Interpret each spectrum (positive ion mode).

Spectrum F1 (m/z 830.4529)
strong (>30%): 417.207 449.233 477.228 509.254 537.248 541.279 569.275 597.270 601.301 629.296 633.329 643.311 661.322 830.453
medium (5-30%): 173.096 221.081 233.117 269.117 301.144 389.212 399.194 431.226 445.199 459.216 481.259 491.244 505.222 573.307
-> No annotation. RT = 10.6 min

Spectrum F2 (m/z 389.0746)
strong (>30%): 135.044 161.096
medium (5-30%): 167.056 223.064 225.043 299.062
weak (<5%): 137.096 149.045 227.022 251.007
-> Not annotated. RT = 10.6 min

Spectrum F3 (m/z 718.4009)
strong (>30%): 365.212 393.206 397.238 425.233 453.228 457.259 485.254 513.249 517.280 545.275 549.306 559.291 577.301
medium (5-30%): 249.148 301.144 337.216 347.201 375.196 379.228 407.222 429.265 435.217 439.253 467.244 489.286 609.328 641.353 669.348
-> Unassigned. RT = 10.6 min

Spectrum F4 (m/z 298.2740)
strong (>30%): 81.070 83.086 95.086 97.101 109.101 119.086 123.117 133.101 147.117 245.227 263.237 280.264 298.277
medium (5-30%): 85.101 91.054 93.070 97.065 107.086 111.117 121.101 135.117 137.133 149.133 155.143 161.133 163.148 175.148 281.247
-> Composition C18H36NO2+; not identified further. Class: Fatty Acyls. RT = 10.6 min.
Annotated peaks: 298.277 = precursor; 281.247 = C18H33O2+ loss of NH3; 280.264 = C18H34NO+ loss of H2O; 263.237 = C18H31O+ loss of H2O + NH3; 245.227 = C18H29+ loss of 2 H2O + NH3; 163.148 = C12H19+; 161.133 = C12H17+; 155.143 = C10H19O+; 149.133 = C11H17+; 147.117 = C11H15+; 137.133 = C10H17+; 135.117 = C10H15+; 133.101 = C10H13+; 123.117 = C9H15+; 121.101 = C9H13+; 119.086 = C9H11+; 111.117 = C8H15+; 109.101 = C8H13+; 107.086 = C8H11+; 97.101 = C7H13+; 97.065 = C6H9O+; 95.086 = C7H11+; 93.070 = C7H9+; 91.054 = C7H7+; 85.101 = C6H13+; 83.086 = C6H11+; 81.070 = C6H9+

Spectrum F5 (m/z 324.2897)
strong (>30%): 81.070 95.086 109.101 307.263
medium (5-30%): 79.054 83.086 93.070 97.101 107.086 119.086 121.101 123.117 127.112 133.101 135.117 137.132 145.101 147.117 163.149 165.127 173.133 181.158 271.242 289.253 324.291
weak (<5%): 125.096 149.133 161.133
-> Composition C20H38NO2+; not identified further. RT = 10.7 min.
Annotated peaks: 324.291 = precursor; 307.263 = C20H35O2+ loss of NH3; 289.253 = C20H33O+ loss of H2O + NH3; 271.242 = C20H31+ loss of 2 H2O + NH3; 181.158 = C12H21O+; 173.133 = C13H17+; 165.127 = C11H17O+; 163.149 = C12H19+; 161.133 = C12H17+; 149.133 = C11H17+; 147.117 = C11H15+; 145.101 = C11H13+; 137.132 = C10H17+; 135.117 = C10H15+; 133.101 = C10H13+; 127.112 = C8H15O+; 125.096 = C8H13O+; 123.117 = C9H15+; 121.101 = C9H13+; 119.086 = C9H11+; 109.101 = C8H13+; 107.086 = C8H11+; 97.101 = C7H13+; 95.086 = C7H11+; 93.070 = C7H9+; 83.086 = C6H11+; 81.070 = C6H9+; 79.054 = C6H7+

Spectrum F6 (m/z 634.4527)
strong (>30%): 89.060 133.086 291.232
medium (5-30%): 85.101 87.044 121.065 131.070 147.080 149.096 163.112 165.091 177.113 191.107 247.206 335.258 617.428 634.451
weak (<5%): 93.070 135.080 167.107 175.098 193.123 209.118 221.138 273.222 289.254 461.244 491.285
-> Neutral formula C33H60O10 ([M+NH4]+); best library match Nonoxynol-9, SMILES CCCCCCCCCc1ccc(OCCOCCOCCOCCOCCOCCOCCOCCOCCO)cc1. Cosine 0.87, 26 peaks. RT = 10.8 min.
Annotated peaks: 634.451 = precursor; 617.428 = C33H61O10+ loss of NH3; 491.285 = C24H43O10+ (*c1ccc(OCCOCCOCCOCCOCCOCCOCCOCCOCCO)cc1); 335.258 = C21H35O3+ (*CCOCCOCCOc1ccc(CCCCCCCCC)cc1); 291.232 = C19H31O2+ (*CCOCCOc1ccc(CCCCCCCCC)cc1); 273.222 = C19H29O+; 247.206 = C17H27O+ (*CCOc1ccc(CCCCCCCCC)cc1); 221.138 = C10H21O5+ (*CCOCCOCCOCCOCCO); 209.118 = C12H17O3+; 193.123 = C12H17O2+; 191.107 = C12H15O2+; 177.113 = C8H17O4+ (*CCOCCOCCOCCO); 165.091 = C10H13O2+; 163.112 = C11H15O+; 149.096 = C10H13O+; 147.080 = C10H11O+; 135.080 = C9H11O+; 133.086 = C6H13O3+ (*CCOCCOCCO); 131.070 = C6H11O3+; 121.065 = C8H9O+; 93.070 = C7H9+; 89.060 = C4H9O2+ (*CCOCCO); 87.044 = C4H7O2+; 85.101 = C6H13+ (*CCCCCC)

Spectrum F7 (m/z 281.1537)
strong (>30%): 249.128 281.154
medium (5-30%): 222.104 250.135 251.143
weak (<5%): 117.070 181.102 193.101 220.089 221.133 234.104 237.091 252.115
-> Composition C19H21O2+; not identified further. RT = 10.8 min.
Annotated peaks: 281.154 = precursor; 251.143 = C18H19O+ loss of CH2O; 250.135 = C18H18O+•; 249.128 = C18H17O+ loss of CH4O; 222.104 = C16H14O+•

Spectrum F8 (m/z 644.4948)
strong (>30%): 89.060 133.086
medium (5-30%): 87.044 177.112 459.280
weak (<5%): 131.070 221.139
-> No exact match. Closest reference: Polidocanol, CCCCCCCCCCCCOCCOCCOCCOCCOCCOCCOCCOCCOCCO ([M+NH4]+ 600.4681), shifted by +44.0262 (+C2H4O). Likely C32H66O11, observed as [M+NH4]+. The scaffold is a hypothesis. RT = 10.8 min.
Annotated peaks: 459.280 = C20H43O11+; 221.139 = C10H21O5+; 177.112 = C8H17O4+; 133.086 = C6H13O3+; 131.070 = C6H11O3+; 89.060 = C4H9O2+; 87.044 = C4H7O2+

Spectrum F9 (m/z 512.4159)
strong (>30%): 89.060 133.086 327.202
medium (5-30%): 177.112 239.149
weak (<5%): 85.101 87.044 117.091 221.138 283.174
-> C26H58NO8+; most likely C26H54O8 as [M+NH4]+. No structure assigned. Class: Organooxygen compounds. RT = 10.9 min.
Annotated peaks: 327.202 = C14H31O8+; 239.149 = C10H23O6+; 177.112 = C8H17O4+; 133.086 = C6H13O3+; 89.060 = C4H9O2+; 87.044 = C4H7O2+
Chance of each structure for C26H54O8 [M+NH4]+: Dodecylheptaglycol, CCCCCCCCCCCCOCCOCCOCCOCCOCCOCCOCCO (0.30); CCCCCCCCCCC(C)OCCOCCOCCOCCOCCOCCOCCO (in silico) (0.05); not listed (0.65)

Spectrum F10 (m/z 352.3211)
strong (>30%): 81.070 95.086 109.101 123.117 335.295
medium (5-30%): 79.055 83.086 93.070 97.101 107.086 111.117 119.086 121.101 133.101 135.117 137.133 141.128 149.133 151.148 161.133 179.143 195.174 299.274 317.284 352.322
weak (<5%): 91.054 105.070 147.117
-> Composition C22H42NO2+; not identified further. RT = 11.0 min.
Annotated peaks: 352.322 = precursor; 335.295 = C22H39O2+ loss of NH3; 317.284 = C22H37O+ loss of H2O + NH3; 299.274 = C22H35+ loss of 2 H2O + NH3; 195.174 = C13H23O+; 179.143 = C12H19O+; 161.133 = C12H17+; 151.148 = C11H19+; 149.133 = C11H17+; 147.117 = C11H15+; 141.128 = C9H17O+; 137.133 = C10H17+; 135.117 = C10H15+; 133.101 = C10H13+; 123.117 = C9H15+; 121.101 = C9H13+; 119.086 = C9H11+; 111.117 = C8H15+; 109.101 = C8H13+; 107.086 = C8H11+; 105.070 = C8H9+; 97.101 = C7H13+; 95.086 = C7H11+; 93.070 = C7H9+; 91.054 = C7H7+; 83.086 = C6H11+; 81.070 = C6H9+; 79.055 = C6H7+

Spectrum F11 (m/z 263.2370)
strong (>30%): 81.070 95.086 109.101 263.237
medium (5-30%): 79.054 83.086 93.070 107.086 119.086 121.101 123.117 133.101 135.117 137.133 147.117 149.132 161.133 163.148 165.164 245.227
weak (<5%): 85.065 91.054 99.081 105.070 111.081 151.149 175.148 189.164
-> Composition C18H31O+; not identified further. RT = 11.0 min.
Annotated peaks: 263.237 = precursor; 245.227 = C18H29+ loss of H2O; 189.164 = C14H21+ loss of C4H10O; 175.148 = C13H19+ loss of C5H12O; 165.164 = C12H21+ loss of C6H10O; 163.148 = C12H19+; 161.133 = C12H17+; 151.149 = C11H19+; 149.132 = C11H17+; 147.117 = C11H15+; 137.133 = C10H17+; 135.117 = C10H15+; 133.101 = C10H13+; 123.117 = C9H15+; 121.101 = C9H13+; 119.086 = C9H11+; 111.081 = C7H11O+; 109.101 = C8H13+; 107.086 = C8H11+; 105.070 = C8H9+; 99.081 = C6H11O+; 95.086 = C7H11+; 93.070 = C7H9+; 91.054 = C7H7+; 85.065 = C5H9O+; 83.086 = C6H11+; 81.070 = C6H9+; 79.054 = C6H7+

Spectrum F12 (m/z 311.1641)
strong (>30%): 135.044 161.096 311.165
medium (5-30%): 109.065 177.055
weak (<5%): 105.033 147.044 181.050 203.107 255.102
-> Level 2: Avobenzone | C20H22O3 | [M+H]+ | c1cc(C(=O)CC(=O)c2ccc(OC)cc2)ccc1C(C)(C)C. Compound class: Linear 1,3-diarylpropanoids. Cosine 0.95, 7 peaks. RT = 11.1 min.
Annotated peaks: 311.165 = precursor; 255.102 = C16H15O3+ (*c1ccc(C(=O)CC(=O)c2ccc(OC)cc2)cc1); 203.107 = C13H15O2+ (*C(=O)CC(=O)c1ccc(C(C)(C)C)cc1); 177.055 = C10H9O3+ (*C(=O)CC(=O)c1ccc(OC)cc1); 161.096 = C11H13O+ (*C(=O)c1ccc(C(C)(C)C)cc1); 147.044 = C9H7O2+; 135.044 = C8H7O2+ methylenedioxybenzyl or methoxybenzoyl; 105.033 = C7H5O+ benzoyl

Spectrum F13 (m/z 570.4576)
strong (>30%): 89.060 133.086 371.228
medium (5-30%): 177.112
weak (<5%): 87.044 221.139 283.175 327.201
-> C29H64NO9+; most likely C29H60O9 as [M+NH4]+. No structure assigned. Class: Organooxygen compounds. RT = 11.1 min.
Annotated peaks: 371.228 = C16H35O9+; 283.175 = C12H27O7+; 177.112 = C8H17O4+; 133.086 = C6H13O3+; 89.060 = C4H9O2+; 87.044 = C4H7O2+
Chance of each structure for C29H60O9 [M+NH4]+: CCCCCCCCCCCC(C)OCCOCCOCCOCCOCCOCCOCCOCCO (0.26); CCCCCCCCCCCCCOCCOCCOCCOCCOCCOCCOCCOCCO (0.14); CCCCCCCCCCC(CC)OCCOCCOCCOCCOCCOCCOCCOCCO (in silico) (0.04); CCCCCCC(CCCCCC)OCCOCCOCCOCCOCCOCCOCCOCCO (in silico) (0.03); not listed (0.53)

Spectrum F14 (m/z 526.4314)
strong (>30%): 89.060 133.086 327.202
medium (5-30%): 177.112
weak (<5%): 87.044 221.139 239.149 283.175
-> C27H60NO8+; most likely C27H56O8 as [M+NH4]+. No structure assigned. Class: Organooxygen compounds. RT = 11.1 min.
Annotated peaks: 327.202 = C14H31O8+; 283.175 = C12H27O7+; 239.149 = C10H23O6+
Chance of each structure for C27H56O8 [M+NH4]+: CCCCCCCCCCCCCOCCOCCOCCOCCOCCOCCOCCO (0.19); CCCCCCCCCCCC(C)OCCOCCOCCOCCOCCOCCOCCO (in silico) (0.10); not listed (0.71)

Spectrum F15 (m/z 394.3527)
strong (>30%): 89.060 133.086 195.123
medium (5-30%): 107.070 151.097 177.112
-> C21H48NO5+; most likely C21H44O5 as [M+NH4]+. No structure assigned. Class: Organooxygen compounds. RT = 11.1 min.
Annotated peaks: 195.123 = C8H19O5+; 151.097 = C6H15O4+; 107.070 = C4H11O3+
Chance of each structure for C21H44O5 [M+NH4]+: 2-[2-[2-(2-tridecoxyethoxy)ethoxy]ethoxy]ethanol, CCCCCCCCCCCCCOCCOCCOCCOCCO (0.13); 2-[2-[2-(2-tridecan-7-yloxyethoxy)ethoxy]ethoxy]ethanol, CCCCCCC(CCCCCC)OCCOCCOCCOCCO (0.06); CCCCCCCCCCCC(C)OCCOCCOCCOCCO (in silico) (0.04); not listed (0.77)

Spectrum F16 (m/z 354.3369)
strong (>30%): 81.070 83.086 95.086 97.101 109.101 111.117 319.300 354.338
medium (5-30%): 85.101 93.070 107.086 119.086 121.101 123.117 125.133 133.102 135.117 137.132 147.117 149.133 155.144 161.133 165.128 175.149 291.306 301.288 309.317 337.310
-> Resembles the [M+H]+ spectrum of a known compound (NCCCCCCCCCCCCCCCC(=O)C1CCCCC1, m/z 338.3417); the precursor differs by +O. Formula C22H43NO2, [M+H]+. Treat the relationship as a lead only. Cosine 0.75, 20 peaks. RT = 11.2 min.
Annotated peaks: 354.338 = precursor; 337.310 = C22H41O2+ loss of NH3; 319.300 = C22H39O+ loss of H2O + NH3; 165.128 = C11H17O+; 149.133 = C11H17+; 135.117 = C10H15+; 125.133 = C9H17+; 123.117 = C9H15+; 121.101 = C9H13+; 111.117 = C8H15+; 109.101 = C8H13+; 107.086 = C8H11+; 97.101 = C7H13+; 95.086 = C7H11+; 93.070 = C7H9+; 85.101 = C6H13+; 83.086 = C6H11+; 81.070 = C6H9+

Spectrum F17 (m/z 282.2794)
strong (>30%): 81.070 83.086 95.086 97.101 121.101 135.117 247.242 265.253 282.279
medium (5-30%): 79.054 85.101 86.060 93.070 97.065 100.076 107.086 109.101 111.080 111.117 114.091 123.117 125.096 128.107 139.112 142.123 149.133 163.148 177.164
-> Composition C18H36NO+; not identified further. Class: Fatty Acyls. RT = 11.2 min.
Annotated peaks: 282.279 = precursor; 265.253 = C18H33O+ loss of NH3; 247.242 = C18H31+ loss of H2O + NH3; 149.133 = C11H17+; 142.123 = C8H16NO+; 139.112 = C9H15O+; 135.117 = C10H15+; 128.107 = C7H14NO+; 125.096 = C8H13O+; 123.117 = C9H15+; 121.101 = C9H13+; 114.091 = C6H12NO+; 111.117 = C8H15+; 111.080 = C7H11O+; 109.101 = C8H13+; 107.086 = C8H11+; 100.076 = C5H10NO+; 97.101 = C7H13+; 97.065 = C6H9O+; 95.086 = C7H11+; 93.070 = C7H9+; 86.060 = C4H8NO+; 85.101 = C6H13+; 83.086 = C6H11+; 81.070 = C6H9+; 79.054 = C6H7+

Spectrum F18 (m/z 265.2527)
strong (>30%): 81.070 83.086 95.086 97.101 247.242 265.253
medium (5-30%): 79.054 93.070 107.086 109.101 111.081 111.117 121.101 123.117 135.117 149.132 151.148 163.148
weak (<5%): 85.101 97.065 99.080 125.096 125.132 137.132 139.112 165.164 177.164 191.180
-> Composition C18H33O+; not identified further. Class: Fatty Acyls. RT = 11.3 min.
Annotated peaks: 265.253 = precursor; 247.242 = C18H31+ loss of H2O; 191.180 = C14H23+ loss of C4H10O; 177.164 = C13H21+ loss of C5H12O; 165.164 = C12H21+; 163.148 = C12H19+; 151.148 = C11H19+; 149.132 = C11H17+; 139.112 = C9H15O+; 137.132 = C10H17+; 135.117 = C10H15+; 125.132 = C9H17+; 125.096 = C8H13O+; 123.117 = C9H15+; 121.101 = C9H13+; 111.117 = C8H15+; 111.081 = C7H11O+; 109.101 = C8H13+; 107.086 = C8H11+; 99.080 = C6H11O+; 97.101 = C7H13+; 97.065 = C6H9O+; 95.086 = C7H11+; 93.070 = C7H9+; 85.101 = C6H13+; 83.086 = C6H11+; 81.070 = C6H9+; 79.054 = C6H7+

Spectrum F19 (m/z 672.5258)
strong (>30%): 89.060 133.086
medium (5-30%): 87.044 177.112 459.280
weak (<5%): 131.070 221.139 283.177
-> C34H74NO11+; most likely C34H70O11 as [M+NH4]+. No structure assigned. Class: Organooxygen compounds. RT = 11.3 min.
Annotated peaks: 459.280 = C20H43O11+; 177.112 = C8H17O4+; 133.086 = C6H13O3+; 89.060 = C4H9O2+; 87.044 = C4H7O2+
Chance of each structure for C34H70O11 [M+NH4]+: CCCCCCCCCCCCCCOCCOCCOCCOCCOCCOCCOCCOCCOCCOCCO (0.28); CCCCCCCCCCCCC(C)OCCOCCOCCOCCOCCOCCOCCOCCOCCOCCO (in silico) (0.05); not listed (0.67)

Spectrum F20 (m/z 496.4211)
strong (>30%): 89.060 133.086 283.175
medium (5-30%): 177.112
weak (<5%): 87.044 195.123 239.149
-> C26H58NO7+; most likely C26H54O7 as [M+NH4]+. No structure assigned. Class: Organooxygen compounds. RT = 11.3 min.
Annotated peaks: 283.175 = C12H27O7+; 239.149 = C10H23O6+; 195.123 = C8H19O5+
Chance of each structure for C26H54O7 [M+NH4]+: 3,6,9,12,15,18-Hexaoxadotriacontan-1-ol, CCCCCCCCCCCCCCOCCOCCOCCOCCOCCOCCO (0.30); CCCCCCCCCCCCC(C)OCCOCCOCCOCCOCCOCCO (in silico) (0.07); not listed (0.63)

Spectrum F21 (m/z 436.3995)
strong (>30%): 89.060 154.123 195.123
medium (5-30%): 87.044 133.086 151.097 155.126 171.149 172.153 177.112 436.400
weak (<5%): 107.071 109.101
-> Composition C24H54NO5+; not identified further. Class: Organooxygen compounds. RT = 11.4 min.
Annotated peaks: 436.400 = precursor; 195.123 = C8H19O5+; 154.123 = C9H16NO+; 151.097 = C6H15O4+; 87.044 = C4H7O2+

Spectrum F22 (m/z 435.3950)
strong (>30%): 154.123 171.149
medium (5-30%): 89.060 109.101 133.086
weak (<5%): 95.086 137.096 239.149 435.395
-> Composition C27H51N2O2+; not identified further. RT = 11.4 min.
Annotated peaks: 435.395 = precursor; 171.149 = C9H19N2O+; 154.123 = C9H16NO+; 109.101 = C8H13+

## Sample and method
Source given for the study: environmental samples
Mass spectrometer: Q Exactive
Study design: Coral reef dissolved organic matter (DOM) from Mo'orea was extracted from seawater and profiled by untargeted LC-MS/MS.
Material: seawater DOM (PPL extract)
Method: Q Exactive LC-MS/MS, PPL extract
Setting: coral reef, Mo'orea
Project: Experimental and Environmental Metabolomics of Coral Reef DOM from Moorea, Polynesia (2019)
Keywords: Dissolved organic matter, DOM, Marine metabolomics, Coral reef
